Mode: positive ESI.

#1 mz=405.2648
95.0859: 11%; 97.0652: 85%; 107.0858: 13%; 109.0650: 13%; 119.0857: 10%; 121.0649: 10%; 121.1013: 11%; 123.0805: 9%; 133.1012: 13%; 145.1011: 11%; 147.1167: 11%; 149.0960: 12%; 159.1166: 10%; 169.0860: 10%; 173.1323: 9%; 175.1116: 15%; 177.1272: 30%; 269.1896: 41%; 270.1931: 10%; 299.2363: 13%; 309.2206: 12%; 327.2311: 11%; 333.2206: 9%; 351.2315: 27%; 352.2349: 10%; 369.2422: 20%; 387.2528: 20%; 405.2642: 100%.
Ion C24H37O5+, likely [M+H]+ of C24H36O5; structure open. Likely class: Steroids and steroid derivatives. Retention 3.7 min.
Annotated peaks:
95.0859 C7H11+
97.0652 C6H9O+
107.0858 C8H11+
109.0650 C7H9O+
119.0857 C9H11+
121.0649 C8H9O+
123.0805 C8H11O+
149.0960 C10H13O+
169.0860 C9H13O3+
173.1323 C13H17+
175.1116 C12H15O+
177.1272 C12H17O+
269.1896 C19H25O+
299.2363 C21H31O+
309.2206 C22H29O+ loss of C2H8O4
327.2311 C22H31O2+ loss of C2H6O3
333.2206 C24H29O+ loss of H8O4
351.2315 C24H31O2+ loss of 3 H2O
369.2422 C24H33O3+ loss of 2 H2O
387.2528 C24H35O4+ loss of H2O
405.2642 precursor

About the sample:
Species named by the depositors: Homo sapiens
MS platform: Q Exactive
Preparation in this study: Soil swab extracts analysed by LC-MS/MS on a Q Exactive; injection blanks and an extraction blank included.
This injection: time: 10 days since placement; setting: pine forest; treatment: corpse decomposition; health: post rupture; material: soil beneath corpse left hip
Title: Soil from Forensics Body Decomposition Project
